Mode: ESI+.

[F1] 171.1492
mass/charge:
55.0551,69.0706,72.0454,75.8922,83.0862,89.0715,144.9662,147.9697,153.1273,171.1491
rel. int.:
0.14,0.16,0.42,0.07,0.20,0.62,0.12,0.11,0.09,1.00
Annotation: C9H19N2O+; most likely C9H18N2O as [M+H]+. No structure assigned. It comes off at 17.4 min.
Candidates for C9H18N2O [M+H]+, with the chance of each: 0.49 3-Cyclohexyl-1,1-dimethylurea, CN(C)C(=O)NC1CCCCC1 | 0.51 none of these
Fragment ions: m/z 55.0551 C4H7+ | m/z 69.0706 C5H9+ | m/z 72.0454 C3H6NO+ | m/z 83.0862 C6H11+ | m/z 89.0715 C3H9N2O+ | m/z 171.1491 C9H19N2O+ (precursor)

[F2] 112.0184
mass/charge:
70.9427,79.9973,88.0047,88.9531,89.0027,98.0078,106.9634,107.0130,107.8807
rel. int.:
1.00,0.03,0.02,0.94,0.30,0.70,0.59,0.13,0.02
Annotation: No annotation. It comes off at 18.7 min.

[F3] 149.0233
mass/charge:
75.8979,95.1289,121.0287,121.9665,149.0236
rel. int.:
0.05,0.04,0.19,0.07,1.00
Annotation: Composition C8H5O3+; not identified further. It comes off at 20.0 min.
Fragment ions: m/z 121.0287 C7H5O2+ | m/z 149.0236 C8H5O3+ (precursor)

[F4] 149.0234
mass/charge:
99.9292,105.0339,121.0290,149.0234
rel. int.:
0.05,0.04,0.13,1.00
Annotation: Composition C8H5O3+; not identified further. It comes off at 17.5 min.
Fragment ions: m/z 105.0339 C7H5O+ | m/z 121.0290 C7H5O2+ | m/z 149.0234 C8H5O3+ (precursor)

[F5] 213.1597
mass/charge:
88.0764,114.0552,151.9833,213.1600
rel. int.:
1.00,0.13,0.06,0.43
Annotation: C11H21N2O2+; most likely C11H20N2O2 as [M+H]+. No structure assigned. It comes off at 20.3 min.
Fragment ions: m/z 88.0764 C4H10NO+ | m/z 114.0552 C5H8NO2+ | m/z 213.1600 C11H21N2O2+ (precursor)

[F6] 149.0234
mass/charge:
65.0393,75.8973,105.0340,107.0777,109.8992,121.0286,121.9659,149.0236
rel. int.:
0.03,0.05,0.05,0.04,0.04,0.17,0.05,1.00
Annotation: Composition C8H5O3+; not identified further. It comes off at 19.0 min.
Fragment ions: m/z 65.0393 C5H5+ | m/z 105.0340 C7H5O+ | m/z 121.0286 C7H5O2+ | m/z 149.0236 C8H5O3+ (precursor)

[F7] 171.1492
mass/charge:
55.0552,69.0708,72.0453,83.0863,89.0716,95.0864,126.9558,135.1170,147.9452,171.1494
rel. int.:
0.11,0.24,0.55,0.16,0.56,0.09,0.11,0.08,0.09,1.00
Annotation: C9H19N2O+; most likely C9H18N2O as [M+H]+. No structure assigned. It comes off at 18.7 min.
Candidates for C9H18N2O [M+H]+, with the chance of each: 0.49 3-Cyclohexyl-1,1-dimethylurea, CN(C)C(=O)NC1CCCCC1 | 0.51 none of these
Fragment ions: m/z 55.0552 C4H7+ | m/z 69.0708 C5H9+ | m/z 72.0453 C3H6NO+ | m/z 83.0863 C6H11+ | m/z 89.0716 C3H9N2O+ | m/z 95.0864 C7H11+ | m/z 171.1494 C9H19N2O+ (precursor)

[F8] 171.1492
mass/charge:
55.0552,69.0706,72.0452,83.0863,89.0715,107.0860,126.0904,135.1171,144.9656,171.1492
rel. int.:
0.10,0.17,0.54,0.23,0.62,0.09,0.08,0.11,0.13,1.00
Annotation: C9H19N2O+; most likely C9H18N2O as [M+H]+. No structure assigned. It comes off at 19.3 min.
Candidates for C9H18N2O [M+H]+, with the chance of each: 0.49 3-Cyclohexyl-1,1-dimethylurea, CN(C)C(=O)NC1CCCCC1 | 0.51 none of these
Fragment ions: m/z 55.0552 C4H7+ | m/z 69.0706 C5H9+ | m/z 72.0452 C3H6NO+ | m/z 83.0863 C6H11+ | m/z 89.0715 C3H9N2O+ | m/z 107.0860 C8H11+ | m/z 171.1492 C9H19N2O+ (precursor)

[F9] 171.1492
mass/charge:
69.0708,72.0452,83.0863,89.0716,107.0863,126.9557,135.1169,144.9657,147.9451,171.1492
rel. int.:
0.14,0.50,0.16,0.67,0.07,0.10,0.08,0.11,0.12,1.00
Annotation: C9H19N2O+; most likely C9H18N2O as [M+H]+. No structure assigned. It comes off at 18.3 min.
Candidates for C9H18N2O [M+H]+, with the chance of each: 0.49 3-Cyclohexyl-1,1-dimethylurea, CN(C)C(=O)NC1CCCCC1 | 0.51 none of these
Fragment ions: m/z 69.0708 C5H9+ | m/z 72.0452 C3H6NO+ | m/z 83.0863 C6H11+ | m/z 89.0716 C3H9N2O+ | m/z 107.0863 C8H11+ | m/z 171.1492 C9H19N2O+ (precursor)

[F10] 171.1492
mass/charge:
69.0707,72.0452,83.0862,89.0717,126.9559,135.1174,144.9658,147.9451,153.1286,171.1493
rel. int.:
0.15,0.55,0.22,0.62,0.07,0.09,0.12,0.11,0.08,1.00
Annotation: C9H19N2O+; most likely C9H18N2O as [M+H]+. No structure assigned. It comes off at 20.0 min.
Candidates for C9H18N2O [M+H]+, with the chance of each: 0.49 3-Cyclohexyl-1,1-dimethylurea, CN(C)C(=O)NC1CCCCC1 | 0.51 none of these
Fragment ions: m/z 69.0707 C5H9+ | m/z 72.0452 C3H6NO+ | m/z 83.0862 C6H11+ | m/z 89.0717 C3H9N2O+ | m/z 171.1493 C9H19N2O+ (precursor)

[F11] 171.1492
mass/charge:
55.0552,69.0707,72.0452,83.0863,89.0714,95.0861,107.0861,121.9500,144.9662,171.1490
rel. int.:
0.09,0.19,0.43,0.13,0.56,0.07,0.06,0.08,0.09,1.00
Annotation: C9H19N2O+; most likely C9H18N2O as [M+H]+. No structure assigned. It comes off at 19.8 min.
Candidates for C9H18N2O [M+H]+, with the chance of each: 0.49 3-Cyclohexyl-1,1-dimethylurea, CN(C)C(=O)NC1CCCCC1 | 0.51 none of these
Fragment ions: m/z 55.0552 C4H7+ | m/z 69.0707 C5H9+ | m/z 72.0452 C3H6NO+ | m/z 83.0863 C6H11+ | m/z 89.0714 C3H9N2O+ | m/z 95.0861 C7H11+ | m/z 107.0861 C8H11+ | m/z 171.1490 C9H19N2O+ (precursor)

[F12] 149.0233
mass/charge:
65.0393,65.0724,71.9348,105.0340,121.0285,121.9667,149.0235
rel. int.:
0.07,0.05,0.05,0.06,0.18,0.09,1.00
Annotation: Composition C8H5O3+; not identified further. It comes off at 17.7 min.
Fragment ions: m/z 65.0393 C5H5+ | m/z 105.0340 C7H5O+ | m/z 121.0285 C7H5O2+ | m/z 149.0235 C8H5O3+ (precursor)

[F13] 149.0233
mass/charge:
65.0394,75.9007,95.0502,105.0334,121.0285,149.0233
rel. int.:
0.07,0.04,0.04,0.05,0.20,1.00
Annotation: Composition C8H5O3+; not identified further. It comes off at 20.7 min.
Fragment ions: m/z 65.0394 C5H5+ | m/z 105.0334 C7H5O+ | m/z 121.0285 C7H5O2+ | m/z 149.0233 C8H5O3+ (precursor)

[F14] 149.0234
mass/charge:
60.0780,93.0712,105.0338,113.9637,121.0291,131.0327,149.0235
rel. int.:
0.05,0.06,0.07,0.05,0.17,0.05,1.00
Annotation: Composition C8H5O3+; not identified further. It comes off at 17.9 min.
Fragment ions: m/z 105.0338 C7H5O+ | m/z 121.0291 C7H5O2+ | m/z 149.0235 C8H5O3+ (precursor)

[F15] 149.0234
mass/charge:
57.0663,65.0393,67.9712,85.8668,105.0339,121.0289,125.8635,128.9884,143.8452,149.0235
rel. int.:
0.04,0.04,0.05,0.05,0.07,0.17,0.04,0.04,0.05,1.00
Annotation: Composition C8H5O3+; not identified further. It comes off at 20.9 min.
Fragment ions: m/z 65.0393 C5H5+ | m/z 105.0339 C7H5O+ | m/z 121.0289 C7H5O2+ | m/z 149.0235 C8H5O3+ (precursor)

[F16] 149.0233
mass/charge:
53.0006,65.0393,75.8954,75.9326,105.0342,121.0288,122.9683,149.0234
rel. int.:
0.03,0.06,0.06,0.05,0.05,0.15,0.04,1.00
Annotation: Composition C8H5O3+; not identified further. It comes off at 18.8 min.
Fragment ions: m/z 65.0393 C5H5+ | m/z 105.0342 C7H5O+ | m/z 121.0288 C7H5O2+ | m/z 149.0234 C8H5O3+ (precursor)

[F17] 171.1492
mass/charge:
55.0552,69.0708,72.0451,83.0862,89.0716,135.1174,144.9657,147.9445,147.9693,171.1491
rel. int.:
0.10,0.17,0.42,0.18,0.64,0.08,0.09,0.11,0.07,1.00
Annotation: C9H19N2O+; most likely C9H18N2O as [M+H]+. No structure assigned. It comes off at 21.0 min.
Candidates for C9H18N2O [M+H]+, with the chance of each: 0.49 3-Cyclohexyl-1,1-dimethylurea, CN(C)C(=O)NC1CCCCC1 | 0.51 none of these
Fragment ions: m/z 55.0552 C4H7+ | m/z 69.0708 C5H9+ | m/z 72.0451 C3H6NO+ | m/z 83.0862 C6H11+ | m/z 89.0716 C3H9N2O+ | m/z 171.1491 C9H19N2O+ (precursor)

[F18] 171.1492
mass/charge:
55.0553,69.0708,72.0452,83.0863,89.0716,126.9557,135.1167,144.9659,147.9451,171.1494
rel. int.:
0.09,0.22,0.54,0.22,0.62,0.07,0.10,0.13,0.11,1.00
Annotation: C9H19N2O+; most likely C9H18N2O as [M+H]+. No structure assigned. It comes off at 19.1 min.
Candidates for C9H18N2O [M+H]+, with the chance of each: 0.49 3-Cyclohexyl-1,1-dimethylurea, CN(C)C(=O)NC1CCCCC1 | 0.51 none of these
Fragment ions: m/z 55.0553 C4H7+ | m/z 69.0708 C5H9+ | m/z 72.0452 C3H6NO+ | m/z 83.0863 C6H11+ | m/z 89.0716 C3H9N2O+ | m/z 171.1494 C9H19N2O+ (precursor)

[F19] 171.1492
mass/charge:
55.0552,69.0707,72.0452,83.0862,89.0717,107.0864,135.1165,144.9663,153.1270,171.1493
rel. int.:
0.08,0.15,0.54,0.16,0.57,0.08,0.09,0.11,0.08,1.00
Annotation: C9H19N2O+; most likely C9H18N2O as [M+H]+. No structure assigned. It comes off at 17.8 min.
Candidates for C9H18N2O [M+H]+, with the chance of each: 0.49 3-Cyclohexyl-1,1-dimethylurea, CN(C)C(=O)NC1CCCCC1 | 0.51 none of these
Fragment ions: m/z 55.0552 C4H7+ | m/z 69.0707 C5H9+ | m/z 72.0452 C3H6NO+ | m/z 83.0862 C6H11+ | m/z 89.0717 C3H9N2O+ | m/z 107.0864 C8H11+ | m/z 171.1493 C9H19N2O+ (precursor)

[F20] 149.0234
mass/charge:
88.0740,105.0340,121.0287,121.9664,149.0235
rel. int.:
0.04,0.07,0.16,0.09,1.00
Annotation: Composition C8H5O3+; not identified further. It comes off at 20.2 min.
Fragment ions: m/z 105.0340 C7H5O+ | m/z 121.0287 C7H5O2+ | m/z 149.0235 C8H5O3+ (precursor)

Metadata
Mass spectrometer: Q Exactive
Sample metadata: run type: blank; method: iterative inclusion list acquisition
Dataset: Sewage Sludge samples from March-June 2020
